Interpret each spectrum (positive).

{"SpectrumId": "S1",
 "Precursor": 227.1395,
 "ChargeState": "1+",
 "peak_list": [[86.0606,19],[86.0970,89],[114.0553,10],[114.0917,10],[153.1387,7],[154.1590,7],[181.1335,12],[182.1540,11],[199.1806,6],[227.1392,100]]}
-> Composition C11H19N2O3+; not identified further. tR 328 s.

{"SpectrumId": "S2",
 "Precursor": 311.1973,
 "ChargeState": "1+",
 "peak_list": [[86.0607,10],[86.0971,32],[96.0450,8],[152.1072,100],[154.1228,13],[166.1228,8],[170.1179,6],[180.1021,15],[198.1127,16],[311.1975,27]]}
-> Composition C16H27N2O4+; not identified further. tR 337 s.

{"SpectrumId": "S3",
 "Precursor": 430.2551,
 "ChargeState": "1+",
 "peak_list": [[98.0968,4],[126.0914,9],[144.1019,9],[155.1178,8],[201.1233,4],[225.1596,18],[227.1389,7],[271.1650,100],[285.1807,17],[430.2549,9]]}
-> C20H36N3O7+; most likely C20H35N3O7 as [M+H]+. No structure assigned. tR 343 s.

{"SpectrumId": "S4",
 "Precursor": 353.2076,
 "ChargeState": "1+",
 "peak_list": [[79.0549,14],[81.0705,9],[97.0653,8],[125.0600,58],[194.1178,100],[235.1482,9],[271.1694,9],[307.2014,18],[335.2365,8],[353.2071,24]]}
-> C18H29N2O5+; most likely C18H28N2O5 as [M+H]+. No structure assigned. Class: Carboxylic acids and derivatives. tR 334 s.

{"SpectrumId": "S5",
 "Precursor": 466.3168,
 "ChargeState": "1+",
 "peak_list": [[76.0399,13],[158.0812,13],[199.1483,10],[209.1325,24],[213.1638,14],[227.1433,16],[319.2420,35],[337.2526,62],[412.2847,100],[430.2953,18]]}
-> Neutral formula C26H43NO6 ([M+H]+); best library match glycocholic acid, SMILES CC(CCC(=O)NCC(=O)O)C1CCC2C3C(O)CC4CC(O)CCC4(C)C3CC(O)C12C. tR 321 s.

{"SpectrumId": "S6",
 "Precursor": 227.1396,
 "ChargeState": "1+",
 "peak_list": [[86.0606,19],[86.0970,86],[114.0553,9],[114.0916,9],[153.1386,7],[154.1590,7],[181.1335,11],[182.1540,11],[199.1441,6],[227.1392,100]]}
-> Composition C11H19N2O3+; not identified further. tR 340 s.

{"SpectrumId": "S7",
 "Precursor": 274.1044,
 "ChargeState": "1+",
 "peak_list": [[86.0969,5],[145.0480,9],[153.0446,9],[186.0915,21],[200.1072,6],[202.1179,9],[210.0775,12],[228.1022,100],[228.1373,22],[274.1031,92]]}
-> No annotation. tR 318 s.

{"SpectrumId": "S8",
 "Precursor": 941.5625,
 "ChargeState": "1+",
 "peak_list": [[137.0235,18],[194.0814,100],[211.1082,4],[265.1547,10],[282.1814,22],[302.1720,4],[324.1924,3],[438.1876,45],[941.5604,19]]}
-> No annotation. tR 337 s.

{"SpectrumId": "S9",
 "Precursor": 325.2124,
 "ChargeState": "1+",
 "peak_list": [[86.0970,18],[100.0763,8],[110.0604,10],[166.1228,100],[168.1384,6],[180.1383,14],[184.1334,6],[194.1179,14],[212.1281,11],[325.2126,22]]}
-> Composition C17H29N2O4+; not identified further. Class: Carboxylic acids and derivatives. tR 346 s.

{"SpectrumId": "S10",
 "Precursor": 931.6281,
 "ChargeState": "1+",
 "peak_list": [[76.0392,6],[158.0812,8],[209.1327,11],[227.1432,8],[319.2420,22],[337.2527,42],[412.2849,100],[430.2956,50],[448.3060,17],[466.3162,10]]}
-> Composition C52H87N2O12+; not identified further. tR 325 s.
Possible structures for C26H43NO6 [2M+H]+ (probability): glycocholic acid, CC(CCC(=O)NCC(=O)O)C1CCC2C3C(O)CC4CC(O)CCC4(C)C3CC(O)C12C 0.30; CC(CCC(=O)NCC(=O)O)C1CCC2C3(O)CCC4CC(O)CCC4(C)C3CC(O)C12C 0.08; glycohyocholic acid, CC(CCC(=O)NCC(=O)O)C1CCC2C3C(O)C(O)C4CC(O)CCC4(C)C3CCC12C 0.05; something else 0.57

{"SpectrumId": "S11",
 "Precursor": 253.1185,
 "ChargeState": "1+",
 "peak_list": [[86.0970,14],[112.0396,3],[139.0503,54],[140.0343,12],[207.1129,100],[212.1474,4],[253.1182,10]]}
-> C12H17N2O4+; most likely C12H16N2O4 as [M+H]+. No structure assigned. tR 333 s.
Possible structures for C12H16N2O4 [M+H]+ (probability): CCC(C)C(NC(=O)c1ncccc1O)C(=O)O 0.16; something else 0.84

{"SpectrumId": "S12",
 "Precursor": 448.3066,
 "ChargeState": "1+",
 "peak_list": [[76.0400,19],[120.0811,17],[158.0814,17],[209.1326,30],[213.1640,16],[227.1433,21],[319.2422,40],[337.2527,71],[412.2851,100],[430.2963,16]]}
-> Composition C26H42NO5+; not identified further. tR 326 s.

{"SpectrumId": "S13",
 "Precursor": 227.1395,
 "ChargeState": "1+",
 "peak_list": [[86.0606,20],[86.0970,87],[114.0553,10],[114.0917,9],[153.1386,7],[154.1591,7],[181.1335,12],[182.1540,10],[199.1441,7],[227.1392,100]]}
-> Composition C11H19N2O3+; not identified further. Class: Carboxylic acids and derivatives. tR 346 s.

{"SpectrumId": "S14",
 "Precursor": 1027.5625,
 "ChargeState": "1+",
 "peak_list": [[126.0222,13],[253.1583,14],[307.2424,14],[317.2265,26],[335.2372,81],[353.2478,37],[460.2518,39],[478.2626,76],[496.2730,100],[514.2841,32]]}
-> Composition C52H87N2O14S2+; not identified further. Class: Steroids and steroid derivatives. tR 329 s.

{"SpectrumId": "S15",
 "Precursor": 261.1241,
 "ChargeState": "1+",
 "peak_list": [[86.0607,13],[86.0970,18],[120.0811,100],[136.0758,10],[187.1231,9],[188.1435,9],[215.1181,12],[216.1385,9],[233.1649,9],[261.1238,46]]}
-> Composition C14H17N2O3+; not identified further. tR 342 s.

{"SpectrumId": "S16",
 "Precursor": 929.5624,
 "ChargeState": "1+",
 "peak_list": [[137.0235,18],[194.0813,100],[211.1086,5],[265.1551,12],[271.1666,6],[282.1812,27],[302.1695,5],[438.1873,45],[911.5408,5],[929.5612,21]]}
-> No annotation. tR 345 s.

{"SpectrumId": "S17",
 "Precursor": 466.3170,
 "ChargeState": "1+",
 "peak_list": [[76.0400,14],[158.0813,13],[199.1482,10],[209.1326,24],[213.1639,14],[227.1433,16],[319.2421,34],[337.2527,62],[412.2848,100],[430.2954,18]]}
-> [M+H]+, C26H43NO6, CC(CCC(=O)NCC(=O)O)C1CCC2C3C(O)CC4CC(O)CCC4(C)C3CC(O)C12C, glycocholic acid [level 2]. tR 332 s.

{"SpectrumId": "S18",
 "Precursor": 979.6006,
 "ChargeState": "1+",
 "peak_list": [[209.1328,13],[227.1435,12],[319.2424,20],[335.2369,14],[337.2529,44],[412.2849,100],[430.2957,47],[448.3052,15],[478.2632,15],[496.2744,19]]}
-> Not annotated. tR 328 s.

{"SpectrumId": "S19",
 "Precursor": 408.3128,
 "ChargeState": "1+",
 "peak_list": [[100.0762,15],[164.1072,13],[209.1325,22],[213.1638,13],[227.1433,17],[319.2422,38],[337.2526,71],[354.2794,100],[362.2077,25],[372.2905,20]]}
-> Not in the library, but it fragments like a known compound (CC(CCC(=O)OCCN)C1CCC2C3C(O)CC4CC(O)CCC4(C)C3CC(O)C12C) offset by -44.0262 = -C2H4O. Formula C24H41NO4, [M+H]+. The formula is firmer than the structure. tR 324 s.

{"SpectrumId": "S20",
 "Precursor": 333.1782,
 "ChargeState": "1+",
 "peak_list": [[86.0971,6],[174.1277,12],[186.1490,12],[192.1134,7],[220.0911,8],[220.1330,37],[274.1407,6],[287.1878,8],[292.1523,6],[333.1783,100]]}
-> Composition C16H26N2NaO4+; not identified further. This ion alone may not settle the call. tR 321 s.

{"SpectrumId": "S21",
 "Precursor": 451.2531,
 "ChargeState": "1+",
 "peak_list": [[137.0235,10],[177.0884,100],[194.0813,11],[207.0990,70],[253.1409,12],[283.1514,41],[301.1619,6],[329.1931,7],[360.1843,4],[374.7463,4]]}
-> No annotation. tR 319 s.

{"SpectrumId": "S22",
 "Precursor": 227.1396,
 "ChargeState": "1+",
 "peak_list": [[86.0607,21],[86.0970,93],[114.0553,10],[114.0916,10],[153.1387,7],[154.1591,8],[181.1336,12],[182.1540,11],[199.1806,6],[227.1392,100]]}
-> Composition C11H19N2O3+; not identified further. Class: Carboxylic acids and derivatives. tR 323 s.

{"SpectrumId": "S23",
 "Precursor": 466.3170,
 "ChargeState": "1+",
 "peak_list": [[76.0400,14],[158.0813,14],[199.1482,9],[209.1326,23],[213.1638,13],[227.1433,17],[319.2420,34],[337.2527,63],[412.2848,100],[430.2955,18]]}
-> Level 2: glycocholic acid | C26H43NO6 | [M+H]+ | OC1CCC2(C)C(C1)CC(O)C1C2CC(O)C2(C)C(C(C)CCC(=O)NCC(=O)O)CCC12. tR 327 s.

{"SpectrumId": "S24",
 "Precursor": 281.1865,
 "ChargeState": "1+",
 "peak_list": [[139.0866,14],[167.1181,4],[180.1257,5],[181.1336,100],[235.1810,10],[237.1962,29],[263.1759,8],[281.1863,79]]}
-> Composition C15H25N2O3+; not identified further. tR 334 s.

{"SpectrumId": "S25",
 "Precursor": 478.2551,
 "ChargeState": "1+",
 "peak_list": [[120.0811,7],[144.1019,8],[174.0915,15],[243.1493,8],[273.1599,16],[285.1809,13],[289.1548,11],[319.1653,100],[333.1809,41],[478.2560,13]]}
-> C24H36N3O7+; most likely C24H35N3O7 as [M+H]+. No structure assigned. Class: Carboxylic acids and derivatives. tR 324 s.

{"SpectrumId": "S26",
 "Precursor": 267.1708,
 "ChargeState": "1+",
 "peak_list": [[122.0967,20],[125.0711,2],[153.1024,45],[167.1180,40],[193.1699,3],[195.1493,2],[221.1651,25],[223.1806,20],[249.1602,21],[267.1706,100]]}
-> Composition C14H23N2O3+; not identified further. tR 319 s.

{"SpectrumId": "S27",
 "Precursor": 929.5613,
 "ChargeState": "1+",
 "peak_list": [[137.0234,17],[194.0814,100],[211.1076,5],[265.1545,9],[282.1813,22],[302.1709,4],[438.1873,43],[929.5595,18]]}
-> Unknown. tR 339 s.

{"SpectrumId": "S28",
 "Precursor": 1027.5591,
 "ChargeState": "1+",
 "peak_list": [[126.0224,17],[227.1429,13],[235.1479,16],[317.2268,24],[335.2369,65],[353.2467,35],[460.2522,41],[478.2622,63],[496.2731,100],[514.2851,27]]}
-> Composition C52H87N2O14S2+; not identified further. tR 330 s.

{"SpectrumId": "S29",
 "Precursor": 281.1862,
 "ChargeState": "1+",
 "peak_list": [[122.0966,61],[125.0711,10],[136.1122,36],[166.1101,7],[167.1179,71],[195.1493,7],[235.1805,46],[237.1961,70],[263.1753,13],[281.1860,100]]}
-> Composition C15H25N2O3+; not identified further. tR 346 s.

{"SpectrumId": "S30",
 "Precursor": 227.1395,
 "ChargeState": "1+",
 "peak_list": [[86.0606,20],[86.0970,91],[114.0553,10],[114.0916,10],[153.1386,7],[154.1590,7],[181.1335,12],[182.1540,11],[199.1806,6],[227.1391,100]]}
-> Composition C11H19N2O3+; not identified further. tR 334 s.

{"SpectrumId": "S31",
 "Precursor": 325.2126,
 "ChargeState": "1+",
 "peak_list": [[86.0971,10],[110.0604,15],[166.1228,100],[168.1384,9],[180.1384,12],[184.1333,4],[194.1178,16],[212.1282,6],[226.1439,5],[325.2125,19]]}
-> Composition C17H29N2O4+; not identified further. tR 340 s.

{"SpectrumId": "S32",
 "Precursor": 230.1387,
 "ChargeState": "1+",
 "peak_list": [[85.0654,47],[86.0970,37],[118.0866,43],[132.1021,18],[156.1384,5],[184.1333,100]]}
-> C11H20NO4+; most likely C11H19NO4 as [M+H]+. No structure assigned. tR 320 s.
Possible structures for C11H19NO4 [M+H]+ (probability): 3-methyl-2-(5-oxohexanoylamino)butanoic acid, CC(=O)CCCC(=O)NC(C(=O)O)C(C)C 0.15; CCC(C)C(=O)C(=O)NC(C(=O)O)C(C)C (in silico) 0.06; 3-methyl-2-[(4-methyl-2-oxopentanoyl)amino]butanoic acid, CC(C)CC(=O)C(=O)NC(C(=O)O)C(C)C (in silico) 0.03; something else 0.76

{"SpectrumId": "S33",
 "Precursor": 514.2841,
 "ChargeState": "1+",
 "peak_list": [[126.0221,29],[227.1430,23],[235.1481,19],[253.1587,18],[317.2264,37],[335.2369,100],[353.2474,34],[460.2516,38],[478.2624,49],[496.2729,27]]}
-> Composition C26H44NO7S+; not identified further. Class: Steroids and steroid derivatives. tR 327 s.

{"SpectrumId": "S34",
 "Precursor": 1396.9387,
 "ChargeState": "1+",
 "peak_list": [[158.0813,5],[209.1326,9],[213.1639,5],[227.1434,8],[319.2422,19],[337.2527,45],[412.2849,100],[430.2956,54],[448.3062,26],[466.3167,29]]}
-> Unassigned. tR 322 s.

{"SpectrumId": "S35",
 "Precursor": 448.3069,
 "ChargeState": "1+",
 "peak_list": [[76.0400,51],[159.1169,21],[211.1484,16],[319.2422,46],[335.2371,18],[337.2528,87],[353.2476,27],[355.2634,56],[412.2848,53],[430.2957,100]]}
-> Composition C26H42NO5+; not identified further. tR 339 s.

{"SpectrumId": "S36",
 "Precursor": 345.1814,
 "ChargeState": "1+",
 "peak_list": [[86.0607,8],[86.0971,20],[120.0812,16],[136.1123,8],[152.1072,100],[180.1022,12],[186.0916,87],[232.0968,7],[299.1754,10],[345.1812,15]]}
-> C19H25N2O4+; most likely C19H24N2O4 as [M+H]+. No structure assigned. Class: Carboxylic acids and derivatives. tR 333 s.

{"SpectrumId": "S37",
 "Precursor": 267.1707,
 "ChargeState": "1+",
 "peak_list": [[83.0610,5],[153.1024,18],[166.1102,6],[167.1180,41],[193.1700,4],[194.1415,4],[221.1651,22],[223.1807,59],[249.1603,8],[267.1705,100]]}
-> Composition C14H23N2O3+; not identified further. tR 336 s.

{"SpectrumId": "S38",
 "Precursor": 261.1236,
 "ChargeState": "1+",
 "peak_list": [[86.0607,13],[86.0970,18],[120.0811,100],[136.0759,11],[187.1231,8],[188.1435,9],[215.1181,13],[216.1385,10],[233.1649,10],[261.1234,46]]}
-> C14H17N2O3+; most likely C14H16N2O3 as [M+H]+. No structure assigned. tR 337 s.
Possible structures for C14H16N2O3 [M+H]+ (probability): cyclo(Phe-4-Hyp), O=C1C(Cc2ccccc2)N=C(O)C2CC(O)CN12 0.26; cyclo(-L-Phe-D-6-Hyp), O=C1C(Cc2ccccc2)N=C(O)C2(O)CCCN12 0.10; 3S-hydroxylcyclo(S-Pro-S-Phe), O=C1NC(Cc2ccccc2)C(=O)N2C(O)CCC12 0.04; something else 0.60

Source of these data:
Organism or sample type: Alteromonas
Mass spectrometer: Q Exactive
Medium: iron-free medium
Extract: PPL SPE, not acidified
Genotype: wild type
Dataset: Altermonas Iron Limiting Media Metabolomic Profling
